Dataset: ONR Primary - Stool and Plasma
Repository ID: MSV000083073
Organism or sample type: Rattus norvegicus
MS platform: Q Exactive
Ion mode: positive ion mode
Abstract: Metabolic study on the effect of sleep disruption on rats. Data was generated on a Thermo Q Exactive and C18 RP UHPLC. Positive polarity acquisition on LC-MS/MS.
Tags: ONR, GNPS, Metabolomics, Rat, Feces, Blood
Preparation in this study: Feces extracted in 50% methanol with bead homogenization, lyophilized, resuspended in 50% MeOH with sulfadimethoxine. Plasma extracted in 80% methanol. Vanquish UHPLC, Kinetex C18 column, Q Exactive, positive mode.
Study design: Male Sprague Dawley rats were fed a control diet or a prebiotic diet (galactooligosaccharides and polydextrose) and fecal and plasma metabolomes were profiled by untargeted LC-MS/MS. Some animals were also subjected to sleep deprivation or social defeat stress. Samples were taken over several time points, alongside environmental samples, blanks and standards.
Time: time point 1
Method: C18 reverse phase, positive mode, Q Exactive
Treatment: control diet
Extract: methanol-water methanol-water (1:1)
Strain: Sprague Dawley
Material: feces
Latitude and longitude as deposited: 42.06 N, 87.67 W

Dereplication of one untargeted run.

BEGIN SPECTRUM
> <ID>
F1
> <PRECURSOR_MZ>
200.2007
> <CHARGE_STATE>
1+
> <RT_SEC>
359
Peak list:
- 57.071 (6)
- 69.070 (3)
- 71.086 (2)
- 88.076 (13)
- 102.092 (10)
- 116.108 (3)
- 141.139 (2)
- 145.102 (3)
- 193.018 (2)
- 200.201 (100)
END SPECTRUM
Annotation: Likely formula C12H25NO ([M+H]+, ion C12H26NO+). Estimated probability 0.97.
Possible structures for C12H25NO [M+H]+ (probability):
  Dodecanamide, CCCCCCCCCCCC(N)=O: 38%
  N,N-Dimethyldecanamide, CCCCCCCCCC(=O)N(C)C: 6%
  other: 56%
Assigned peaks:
  57.071: C4H9+
  69.070: C5H9+
  71.086: C5H11+
  88.076: C4H10NO+
  102.092: C5H12NO+
  116.108: C6H14NO+
  200.201: precursor

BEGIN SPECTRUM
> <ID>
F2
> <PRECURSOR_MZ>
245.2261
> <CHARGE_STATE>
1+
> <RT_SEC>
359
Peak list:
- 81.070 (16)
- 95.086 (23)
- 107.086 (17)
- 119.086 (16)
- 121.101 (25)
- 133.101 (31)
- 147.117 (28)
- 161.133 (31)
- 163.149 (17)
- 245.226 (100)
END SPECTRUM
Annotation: Ion formula C18H29+; adduct and structure open. Estimated probability 1.00.
Assigned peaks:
  81.070: C6H9+
  95.086: C7H11+
  107.086: C8H11+
  119.086: C9H11+
  121.101: C9H13+
  133.101: C10H13+
  147.117: C11H15+
  161.133: C12H17+
  163.149: C12H19+
  245.226: precursor

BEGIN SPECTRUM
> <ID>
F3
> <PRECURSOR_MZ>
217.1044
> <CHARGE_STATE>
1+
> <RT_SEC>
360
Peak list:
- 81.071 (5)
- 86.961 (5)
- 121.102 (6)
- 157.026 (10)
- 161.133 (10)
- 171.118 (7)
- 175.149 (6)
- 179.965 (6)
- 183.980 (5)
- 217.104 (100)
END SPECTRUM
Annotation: No annotation.

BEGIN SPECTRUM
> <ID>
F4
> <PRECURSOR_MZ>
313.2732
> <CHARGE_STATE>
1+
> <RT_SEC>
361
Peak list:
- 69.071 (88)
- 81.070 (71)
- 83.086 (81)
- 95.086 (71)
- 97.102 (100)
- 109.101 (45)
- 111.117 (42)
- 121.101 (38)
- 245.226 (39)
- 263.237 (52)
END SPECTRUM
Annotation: Ion formula C19H37O3+; adduct and structure open. Estimated probability 1.00.
Assigned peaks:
  69.071: C5H9+
  81.070: C6H9+
  83.086: C6H11+
  95.086: C7H11+
  97.102: C7H13+
  109.101: C8H13+
  111.117: C8H15+
  121.101: C9H13+
  245.226: C18H29+
  263.237: C18H31O+

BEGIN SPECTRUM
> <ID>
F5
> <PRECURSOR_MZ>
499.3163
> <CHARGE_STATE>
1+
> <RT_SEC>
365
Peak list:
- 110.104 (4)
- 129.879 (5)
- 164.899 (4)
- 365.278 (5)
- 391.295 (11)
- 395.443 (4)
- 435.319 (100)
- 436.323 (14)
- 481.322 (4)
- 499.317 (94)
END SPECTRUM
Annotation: Unassigned.

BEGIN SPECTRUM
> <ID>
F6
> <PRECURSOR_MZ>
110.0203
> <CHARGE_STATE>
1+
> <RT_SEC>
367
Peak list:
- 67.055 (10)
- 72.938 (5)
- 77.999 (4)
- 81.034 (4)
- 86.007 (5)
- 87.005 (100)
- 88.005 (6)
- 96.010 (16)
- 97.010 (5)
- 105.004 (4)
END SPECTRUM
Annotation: Unknown.

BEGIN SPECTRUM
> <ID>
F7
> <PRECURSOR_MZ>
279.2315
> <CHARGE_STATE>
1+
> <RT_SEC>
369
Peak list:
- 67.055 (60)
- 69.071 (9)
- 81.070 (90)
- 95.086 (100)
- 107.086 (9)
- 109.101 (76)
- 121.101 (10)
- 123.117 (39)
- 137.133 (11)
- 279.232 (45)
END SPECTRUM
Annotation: Ion formula C18H31O2+; adduct and structure open. Estimated probability 1.00.
Assigned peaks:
  67.055: C5H7+
  69.071: C5H9+
  81.070: C6H9+
  95.086: C7H11+
  107.086: C8H11+
  109.101: C8H13+
  121.101: C9H13+
  123.117: C9H15+
  137.133: C10H17+
  279.232: precursor

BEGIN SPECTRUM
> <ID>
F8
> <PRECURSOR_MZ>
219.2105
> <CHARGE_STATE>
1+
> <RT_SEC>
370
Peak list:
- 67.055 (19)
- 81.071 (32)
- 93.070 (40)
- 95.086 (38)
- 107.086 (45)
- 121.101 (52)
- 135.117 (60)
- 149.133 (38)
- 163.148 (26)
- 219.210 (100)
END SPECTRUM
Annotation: Ion formula C16H27+; adduct and structure open. Estimated probability 1.00.
Assigned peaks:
  67.055: C5H7+
  81.071: C6H9+
  93.070: C7H9+
  95.086: C7H11+
  107.086: C8H11+
  121.101: C9H13+
  135.117: C10H15+
  149.133: C11H17+
  163.148: C12H19+
  219.210: precursor

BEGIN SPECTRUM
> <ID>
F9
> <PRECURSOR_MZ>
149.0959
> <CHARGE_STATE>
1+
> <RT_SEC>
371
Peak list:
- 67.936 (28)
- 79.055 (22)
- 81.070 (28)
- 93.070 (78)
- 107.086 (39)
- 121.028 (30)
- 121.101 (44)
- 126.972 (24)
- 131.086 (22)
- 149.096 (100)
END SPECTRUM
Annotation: Ion formula C10H13O+; adduct and structure open. Estimated probability 1.00.
Assigned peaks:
  79.055: C6H7+
  81.070: C6H9+
  93.070: C7H9+
  107.086: C8H11+
  121.101: C9H13+
  131.086: C10H11+
  149.096: precursor

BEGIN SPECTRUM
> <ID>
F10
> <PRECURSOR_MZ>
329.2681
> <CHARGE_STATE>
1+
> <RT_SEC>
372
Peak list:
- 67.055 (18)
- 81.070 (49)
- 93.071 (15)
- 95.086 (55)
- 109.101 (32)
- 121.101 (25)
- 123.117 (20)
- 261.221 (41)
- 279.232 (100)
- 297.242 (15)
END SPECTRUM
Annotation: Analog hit: 8-hydroxy-8-(3-octyloxiran-2-yl)octanoic acid | CCCCCCCCC1OC1C(O)CCCCCCC(=O)O | [M+H]+ | delta +14.0157 | +CH2. Likely C19H36O4, observed as [M+H]+. Treat the relationship as a lead only.
Assigned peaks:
  81.070: C6H9+
  93.071: C7H9+
  95.086: C7H11+
  109.101: C8H13+
  121.101: C9H13+
  123.117: C9H15+
  261.221: C18H29O+
  279.232: C18H31O2+

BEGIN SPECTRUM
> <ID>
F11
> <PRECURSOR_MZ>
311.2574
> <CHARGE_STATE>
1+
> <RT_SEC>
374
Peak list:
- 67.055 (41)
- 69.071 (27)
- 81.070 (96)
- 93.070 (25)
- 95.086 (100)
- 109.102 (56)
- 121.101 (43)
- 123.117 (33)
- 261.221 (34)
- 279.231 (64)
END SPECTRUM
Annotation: Ion formula C19H35O3+; adduct and structure open. Estimated probability 1.00.
Assigned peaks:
  67.055: C5H7+
  69.071: C5H9+
  81.070: C6H9+
  93.070: C7H9+
  95.086: C7H11+
  109.102: C8H13+
  121.101: C9H13+
  123.117: C9H15+
  261.221: C18H29O+
  279.231: C18H31O2+

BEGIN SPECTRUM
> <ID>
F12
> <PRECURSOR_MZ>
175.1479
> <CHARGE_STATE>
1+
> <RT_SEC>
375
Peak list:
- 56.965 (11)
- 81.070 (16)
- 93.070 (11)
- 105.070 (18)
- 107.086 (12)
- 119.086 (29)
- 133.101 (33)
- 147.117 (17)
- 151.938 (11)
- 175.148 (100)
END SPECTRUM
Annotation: Ion formula C13H19+; adduct and structure open. Estimated probability 1.00.
Assigned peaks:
  81.070: C6H9+
  93.070: C7H9+
  105.070: C8H9+
  107.086: C8H11+
  119.086: C9H11+
  133.101: C10H13+
  147.117: C11H15+
  175.148: precursor
